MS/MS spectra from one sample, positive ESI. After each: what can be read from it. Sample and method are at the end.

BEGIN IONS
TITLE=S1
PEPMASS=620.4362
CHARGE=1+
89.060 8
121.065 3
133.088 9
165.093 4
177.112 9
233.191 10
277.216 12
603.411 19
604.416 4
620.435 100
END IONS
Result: Composition C32H62NO10+; not identified further. Class: Benzene and substituted derivatives. Confidence 0.99. RT = 9.6 min.
Fragment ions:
- 620.435 precursor
- 603.411 C32H59O10+
- 277.216 C18H29O2+
- 177.112 C8H17O4+
- 121.065 C8H9O+
- 89.060 C4H9O2+

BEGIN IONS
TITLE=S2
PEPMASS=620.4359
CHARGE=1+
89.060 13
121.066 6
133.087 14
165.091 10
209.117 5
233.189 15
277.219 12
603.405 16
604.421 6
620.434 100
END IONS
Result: Composition C32H62NO10+; not identified further. Class: Benzene and substituted derivatives. Confidence 0.99. RT = 9.5 min.
Fragment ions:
- 620.434 precursor
- 603.405 C32H59O10+
- 209.117 C12H17O3+
- 165.091 C10H13O2+
- 121.066 C8H9O+
- 89.060 C4H9O2+

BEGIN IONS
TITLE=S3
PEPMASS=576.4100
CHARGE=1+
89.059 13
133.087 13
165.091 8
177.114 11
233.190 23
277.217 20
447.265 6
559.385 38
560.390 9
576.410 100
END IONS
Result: Composition C30H58NO9+; not identified further. Class: Benzene and substituted derivatives. Confidence 0.99. RT = 10.2 min.
Fragment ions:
- 576.410 precursor
- 559.385 C30H55O9+
- 277.217 C18H29O2+
- 165.091 C10H13O2+
- 89.059 C4H9O2+

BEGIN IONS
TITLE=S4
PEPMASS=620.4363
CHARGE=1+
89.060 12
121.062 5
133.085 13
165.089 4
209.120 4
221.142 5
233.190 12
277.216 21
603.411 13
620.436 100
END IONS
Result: Composition C32H62NO10+; not identified further. Class: Benzene and substituted derivatives. Confidence 0.99. RT = 9.9 min.
Fragment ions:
- 620.436 precursor
- 603.411 C32H59O10+
- 277.216 C18H29O2+
- 165.089 C10H13O2+
- 89.060 C4H9O2+

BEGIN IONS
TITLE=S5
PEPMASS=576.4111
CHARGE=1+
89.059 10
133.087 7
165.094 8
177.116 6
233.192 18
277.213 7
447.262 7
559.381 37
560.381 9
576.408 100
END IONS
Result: Composition C30H58NO9+; not identified further. Class: Benzene and substituted derivatives. Confidence 1.00. RT = 9.1 min.
Fragment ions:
- 576.408 precursor
- 560.381 C29H54NO9+
- 559.381 C30H55O9+
- 277.213 C18H29O2+
- 89.059 C4H9O2+

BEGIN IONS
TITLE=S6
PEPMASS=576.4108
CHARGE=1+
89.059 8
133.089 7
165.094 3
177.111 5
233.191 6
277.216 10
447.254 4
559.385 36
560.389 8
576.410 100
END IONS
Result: Composition C30H58NO9+; not identified further. Class: Benzene and substituted derivatives. Confidence 1.00. RT = 9.7 min.
Fragment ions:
- 576.410 precursor
- 559.385 C30H55O9+
- 447.254 C22H39O9+
- 277.216 C18H29O2+
- 177.111 C8H17O4+
- 89.059 C4H9O2+

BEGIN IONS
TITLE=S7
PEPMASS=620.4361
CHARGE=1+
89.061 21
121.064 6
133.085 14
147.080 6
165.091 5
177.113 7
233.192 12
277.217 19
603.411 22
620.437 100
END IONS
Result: Composition C32H62NO10+; not identified further. Confidence 0.97. RT = 10.1 min.
Fragment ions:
- 620.437 precursor
- 603.411 C32H59O10+
- 277.217 C18H29O2+
- 165.091 C10H13O2+
- 147.080 C10H11O+
- 121.064 C8H9O+

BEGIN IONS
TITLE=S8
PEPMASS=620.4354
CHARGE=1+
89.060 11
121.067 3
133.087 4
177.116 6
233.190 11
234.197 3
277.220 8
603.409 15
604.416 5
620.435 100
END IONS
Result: Composition C32H62NO10+; not identified further. Class: Benzene and substituted derivatives. Confidence 0.99. RT = 9.7 min.
Fragment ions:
- 620.435 precursor
- 603.409 C32H59O10+
- 89.060 C4H9O2+

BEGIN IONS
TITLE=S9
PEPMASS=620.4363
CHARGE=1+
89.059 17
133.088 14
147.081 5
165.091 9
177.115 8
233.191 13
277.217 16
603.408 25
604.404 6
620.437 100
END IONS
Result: Composition C32H62NO10+; not identified further. Confidence 0.98. RT = 10.0 min.
Fragment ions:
- 620.437 precursor
- 604.404 C31H58NO10+
- 603.408 C32H59O10+
- 277.217 C18H29O2+
- 165.091 C10H13O2+
- 147.081 C10H11O+
- 89.059 C4H9O2+

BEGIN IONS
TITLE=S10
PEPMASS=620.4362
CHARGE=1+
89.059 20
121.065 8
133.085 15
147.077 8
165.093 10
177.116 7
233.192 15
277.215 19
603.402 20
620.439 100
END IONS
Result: Composition C32H62NO10+; not identified further. Class: Benzene and substituted derivatives. Confidence 0.99. RT = 9.6 min.
Fragment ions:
- 620.439 precursor
- 603.402 C32H59O10+
- 277.215 C18H29O2+
- 121.065 C8H9O+
- 89.059 C4H9O2+

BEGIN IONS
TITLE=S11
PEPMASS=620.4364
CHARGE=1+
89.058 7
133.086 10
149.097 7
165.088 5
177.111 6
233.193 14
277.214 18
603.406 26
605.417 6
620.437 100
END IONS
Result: Composition C32H62NO10+; not identified further. Class: Benzene and substituted derivatives. Confidence 0.99. RT = 9.1 min.
Fragment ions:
- 620.437 precursor
- 603.406 C32H59O10+
- 277.214 C18H29O2+
- 177.111 C8H17O4+

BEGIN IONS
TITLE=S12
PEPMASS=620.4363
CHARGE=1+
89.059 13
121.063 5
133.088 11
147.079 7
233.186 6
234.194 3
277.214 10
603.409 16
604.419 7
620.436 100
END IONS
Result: Composition C32H62NO10+; not identified further. Confidence 0.98. RT = 9.2 min.
Fragment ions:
- 620.436 precursor
- 603.409 C32H59O10+
- 277.214 C18H29O2+
- 147.079 C10H11O+
- 121.063 C8H9O+
- 89.059 C4H9O2+

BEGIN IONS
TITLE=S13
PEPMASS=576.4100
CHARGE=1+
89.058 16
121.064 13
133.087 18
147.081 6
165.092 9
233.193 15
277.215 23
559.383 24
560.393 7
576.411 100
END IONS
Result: Composition C30H58NO9+; not identified further. Confidence 0.99. RT = 9.5 min.
Fragment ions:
- 576.411 precursor
- 559.383 C30H55O9+
- 277.215 C18H29O2+
- 165.092 C10H13O2+
- 147.081 C10H11O+
- 121.064 C8H9O+
- 89.058 C4H9O2+

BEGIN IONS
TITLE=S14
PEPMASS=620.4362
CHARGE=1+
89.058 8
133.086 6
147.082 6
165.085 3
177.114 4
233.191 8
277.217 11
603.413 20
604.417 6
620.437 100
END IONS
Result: Composition C32H62NO10+; not identified further. Class: Benzene and substituted derivatives. Confidence 0.99. RT = 9.5 min.
Fragment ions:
- 620.437 precursor
- 603.413 C32H59O10+
- 277.217 C18H29O2+
- 89.058 C4H9O2+

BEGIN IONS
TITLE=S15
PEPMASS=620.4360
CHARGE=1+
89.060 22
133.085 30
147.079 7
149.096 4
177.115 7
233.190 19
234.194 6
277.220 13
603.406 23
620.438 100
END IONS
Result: Composition C32H62NO10+; not identified further. Class: Benzene and substituted derivatives. Confidence 0.99. RT = 9.3 min.
Fragment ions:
- 620.438 precursor
- 603.406 C32H59O10+
- 149.096 C10H13O+
- 147.079 C10H11O+
- 89.060 C4H9O2+

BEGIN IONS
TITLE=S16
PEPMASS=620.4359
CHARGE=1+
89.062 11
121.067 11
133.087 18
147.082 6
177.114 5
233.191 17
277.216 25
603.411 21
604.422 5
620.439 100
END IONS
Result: Composition C32H62NO10+; not identified further. Class: Benzene and substituted derivatives. Confidence 0.99. RT = 9.1 min.
Fragment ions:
- 620.439 precursor
- 603.411 C32H59O10+
- 277.216 C18H29O2+

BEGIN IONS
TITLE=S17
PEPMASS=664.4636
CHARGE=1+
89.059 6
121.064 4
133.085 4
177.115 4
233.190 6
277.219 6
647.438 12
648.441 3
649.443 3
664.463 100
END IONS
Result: Composition C34H66NO11+; not identified further. Class: Benzene and substituted derivatives. Confidence 0.99. RT = 10.2 min.
Fragment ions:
- 664.463 precursor
- 647.438 C34H63O11+
- 121.064 C8H9O+
- 89.059 C4H9O2+

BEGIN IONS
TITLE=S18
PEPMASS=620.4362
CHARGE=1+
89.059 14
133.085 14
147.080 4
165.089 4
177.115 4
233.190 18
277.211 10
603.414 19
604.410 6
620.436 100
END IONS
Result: Composition C32H62NO10+; not identified further. Class: Benzene and substituted derivatives. Confidence 0.99. RT = 9.8 min.
Fragment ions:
- 620.436 precursor
- 603.414 C32H59O10+
- 165.089 C10H13O2+
- 147.080 C10H11O+
- 89.059 C4H9O2+

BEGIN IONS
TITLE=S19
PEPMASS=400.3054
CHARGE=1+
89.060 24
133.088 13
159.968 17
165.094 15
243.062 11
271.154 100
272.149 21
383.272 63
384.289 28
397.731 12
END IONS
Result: Composition C22H42NO5+; not identified further. Confidence 0.95. RT = 10.0 min.
Fragment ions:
- 272.149 C13H22NO5+
- 271.154 C14H23O5+

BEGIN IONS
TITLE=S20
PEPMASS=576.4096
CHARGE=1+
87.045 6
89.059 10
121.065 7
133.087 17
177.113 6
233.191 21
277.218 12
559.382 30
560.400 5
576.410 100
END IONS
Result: Composition C30H58NO9+; not identified further. Confidence 0.99. RT = 9.9 min.
Fragment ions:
- 576.410 precursor
- 559.382 C30H55O9+
- 277.218 C18H29O2+
- 177.113 C8H17O4+
- 121.065 C8H9O+
- 89.059 C4H9O2+
- 87.045 C4H7O2+

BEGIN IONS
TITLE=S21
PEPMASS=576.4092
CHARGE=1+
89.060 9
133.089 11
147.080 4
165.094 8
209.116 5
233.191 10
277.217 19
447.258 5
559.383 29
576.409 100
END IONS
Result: Composition C30H58NO9+; not identified further. Confidence 0.99. RT = 9.3 min.
Fragment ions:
- 576.409 precursor
- 559.383 C30H55O9+
- 447.258 C22H39O9+
- 277.217 C18H29O2+
- 209.116 C12H17O3+
- 147.080 C10H11O+
- 89.060 C4H9O2+

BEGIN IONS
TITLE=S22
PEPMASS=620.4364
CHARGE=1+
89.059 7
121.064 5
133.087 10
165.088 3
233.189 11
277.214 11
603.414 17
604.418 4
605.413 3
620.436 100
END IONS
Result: Composition C32H62NO10+; not identified further. Class: Benzene and substituted derivatives. Confidence 0.99. RT = 9.4 min.
Fragment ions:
- 620.436 precursor
- 603.414 C32H59O10+
- 277.214 C18H29O2+
- 121.064 C8H9O+
- 89.059 C4H9O2+

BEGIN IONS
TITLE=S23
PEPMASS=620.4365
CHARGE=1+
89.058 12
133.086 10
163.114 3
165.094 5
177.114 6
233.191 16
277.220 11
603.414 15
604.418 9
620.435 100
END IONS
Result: Composition C32H62NO10+; not identified further. Class: Benzene and substituted derivatives. Confidence 0.99. RT = 9.2 min.
Fragment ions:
- 620.435 precursor
- 603.414 C32H59O10+
- 89.058 C4H9O2+

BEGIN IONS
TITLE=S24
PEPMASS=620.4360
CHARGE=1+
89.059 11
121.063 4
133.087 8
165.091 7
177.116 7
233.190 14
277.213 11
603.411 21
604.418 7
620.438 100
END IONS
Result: Composition C32H62NO10+; not identified further. Class: Benzene and substituted derivatives. Confidence 0.99. RT = 9.7 min.
Fragment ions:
- 620.438 precursor
- 603.411 C32H59O10+
- 277.213 C18H29O2+
- 165.091 C10H13O2+
- 121.063 C8H9O+
- 89.059 C4H9O2+

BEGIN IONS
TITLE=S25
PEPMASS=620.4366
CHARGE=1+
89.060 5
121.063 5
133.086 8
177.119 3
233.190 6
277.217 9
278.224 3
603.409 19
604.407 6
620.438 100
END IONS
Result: Composition C32H62NO10+; not identified further. Class: Benzene and substituted derivatives. Confidence 0.99. RT = 10.1 min.
Fragment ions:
- 620.438 precursor
- 604.407 C31H58NO10+
- 603.409 C32H59O10+
- 277.217 C18H29O2+
- 121.063 C8H9O+
- 89.060 C4H9O2+

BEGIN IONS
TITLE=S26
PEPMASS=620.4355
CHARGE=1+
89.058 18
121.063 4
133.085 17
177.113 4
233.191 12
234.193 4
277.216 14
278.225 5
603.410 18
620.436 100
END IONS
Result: Composition C32H62NO10+; not identified further. Confidence 0.97. RT = 9.5 min.
Fragment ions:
- 620.436 precursor
- 603.410 C32H59O10+
- 277.216 C18H29O2+
- 121.063 C8H9O+
- 89.058 C4H9O2+

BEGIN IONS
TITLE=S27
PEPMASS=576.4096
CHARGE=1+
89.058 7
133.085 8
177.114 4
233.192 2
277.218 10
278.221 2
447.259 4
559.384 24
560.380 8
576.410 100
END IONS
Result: Composition C30H58NO9+; not identified further. Class: Benzene and substituted derivatives. Confidence 1.00. RT = 9.2 min.
Fragment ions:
- 576.410 precursor
- 560.380 C29H54NO9+
- 559.384 C30H55O9+
- 447.259 C22H39O9+
- 89.058 C4H9O2+

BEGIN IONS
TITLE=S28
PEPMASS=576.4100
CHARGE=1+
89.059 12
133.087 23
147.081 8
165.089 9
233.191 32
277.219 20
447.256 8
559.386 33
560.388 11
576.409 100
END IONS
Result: Composition C30H58NO9+; not identified further. Class: Benzene and substituted derivatives. Confidence 1.00. RT = 10.2 min.
Fragment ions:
- 576.409 precursor
- 559.386 C30H55O9+
- 447.256 C22H39O9+
- 165.089 C10H13O2+
- 147.081 C10H11O+
- 89.059 C4H9O2+

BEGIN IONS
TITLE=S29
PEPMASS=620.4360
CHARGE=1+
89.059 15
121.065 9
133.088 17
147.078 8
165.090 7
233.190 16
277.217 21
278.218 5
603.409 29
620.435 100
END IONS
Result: Composition C32H62NO10+; not identified further. Class: Benzene and substituted derivatives. Confidence 0.99. RT = 9.4 min.
Fragment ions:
- 620.435 precursor
- 603.409 C32H59O10+
- 277.217 C18H29O2+
- 165.090 C10H13O2+
- 121.065 C8H9O+
- 89.059 C4H9O2+

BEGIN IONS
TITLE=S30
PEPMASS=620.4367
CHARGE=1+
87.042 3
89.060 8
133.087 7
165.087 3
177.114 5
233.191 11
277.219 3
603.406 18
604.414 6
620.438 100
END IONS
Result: Composition C32H62NO10+; not identified further. Class: Benzene and substituted derivatives. Confidence 0.99. RT = 9.0 min.
Fragment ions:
- 620.438 precursor
- 603.406 C32H59O10+
- 89.060 C4H9O2+

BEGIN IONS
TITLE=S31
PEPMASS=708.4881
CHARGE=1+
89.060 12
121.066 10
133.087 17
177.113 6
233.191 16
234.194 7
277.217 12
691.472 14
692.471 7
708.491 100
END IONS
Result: Composition C36H70NO12+; not identified further. Confidence 0.98. RT = 9.7 min.
Fragment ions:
- 708.491 precursor
- 277.217 C18H29O2+
- 177.113 C8H17O4+
- 121.066 C8H9O+
- 89.060 C4H9O2+

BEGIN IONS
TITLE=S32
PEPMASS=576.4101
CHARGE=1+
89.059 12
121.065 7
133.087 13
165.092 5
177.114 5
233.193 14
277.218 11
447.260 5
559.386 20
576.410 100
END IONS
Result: Composition C30H58NO9+; not identified further. Confidence 0.99. RT = 9.9 min.
Fragment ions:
- 576.410 precursor
- 559.386 C30H55O9+
- 447.260 C22H39O9+
- 165.092 C10H13O2+
- 121.065 C8H9O+
- 89.059 C4H9O2+

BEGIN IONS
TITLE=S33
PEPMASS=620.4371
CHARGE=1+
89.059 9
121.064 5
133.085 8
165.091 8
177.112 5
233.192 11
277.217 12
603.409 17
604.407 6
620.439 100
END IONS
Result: Composition C32H62NO10+; not identified further. Class: Benzene and substituted derivatives. Confidence 0.99. RT = 10.1 min.
Fragment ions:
- 620.439 precursor
- 604.407 C31H58NO10+
- 603.409 C32H59O10+
- 277.217 C18H29O2+
- 177.112 C8H17O4+
- 165.091 C10H13O2+
- 121.064 C8H9O+
- 89.059 C4H9O2+

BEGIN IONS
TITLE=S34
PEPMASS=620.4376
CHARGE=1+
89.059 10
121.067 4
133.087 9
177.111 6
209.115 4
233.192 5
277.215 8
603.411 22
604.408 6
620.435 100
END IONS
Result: Composition C32H62NO10+; not identified further. Class: Benzene and substituted derivatives. Confidence 0.99. RT = 10.2 min.
Fragment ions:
- 620.435 precursor
- 604.408 C31H58NO10+
- 603.411 C32H59O10+
- 277.215 C18H29O2+
- 209.115 C12H17O3+
- 177.111 C8H17O4+
- 89.059 C4H9O2+

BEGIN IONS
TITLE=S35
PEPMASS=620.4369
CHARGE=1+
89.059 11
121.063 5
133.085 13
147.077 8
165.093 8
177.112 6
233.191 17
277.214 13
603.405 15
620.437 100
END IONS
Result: Composition C32H62NO10+; not identified further. Class: Benzene and substituted derivatives. Confidence 0.99. RT = 9.6 min.
Fragment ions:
- 620.437 precursor
- 603.405 C32H59O10+
- 277.214 C18H29O2+
- 177.112 C8H17O4+
- 121.063 C8H9O+
- 89.059 C4H9O2+

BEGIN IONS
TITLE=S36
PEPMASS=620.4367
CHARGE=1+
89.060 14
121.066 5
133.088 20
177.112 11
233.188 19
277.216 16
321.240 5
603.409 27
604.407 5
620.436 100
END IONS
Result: Composition C32H62NO10+; not identified further. Class: Benzene and substituted derivatives. Confidence 0.99. RT = 9.1 min.
Fragment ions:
- 620.436 precursor
- 604.407 C31H58NO10+
- 603.409 C32H59O10+
- 321.240 C20H33O3+
- 277.216 C18H29O2+
- 177.112 C8H17O4+
- 121.066 C8H9O+
- 89.060 C4H9O2+

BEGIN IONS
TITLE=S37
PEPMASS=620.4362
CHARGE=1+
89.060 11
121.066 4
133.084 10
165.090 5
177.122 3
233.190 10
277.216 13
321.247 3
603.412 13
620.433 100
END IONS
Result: Composition C32H62NO10+; not identified further. Class: Benzene and substituted derivatives. Confidence 0.99. RT = 10.0 min.
Fragment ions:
- 620.433 precursor
- 603.412 C32H59O10+
- 277.216 C18H29O2+
- 165.090 C10H13O2+
- 121.066 C8H9O+
- 89.060 C4H9O2+

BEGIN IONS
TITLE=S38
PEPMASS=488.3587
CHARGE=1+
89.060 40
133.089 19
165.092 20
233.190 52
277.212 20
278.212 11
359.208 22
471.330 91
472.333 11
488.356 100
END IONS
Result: Composition C26H50NO7+; not identified further. Class: Benzene and substituted derivatives. Confidence 0.99. RT = 9.8 min.
Fragment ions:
- 488.356 precursor
- 471.330 C26H47O7+
- 359.208 C18H31O7+

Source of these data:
Organism or sample type: Citrus sinensis
MS platform: maXis 4G
Study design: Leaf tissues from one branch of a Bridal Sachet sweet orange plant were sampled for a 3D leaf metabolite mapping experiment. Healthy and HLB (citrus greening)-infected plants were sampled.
Material: leaf
Extract: ethanol (100%)
Title: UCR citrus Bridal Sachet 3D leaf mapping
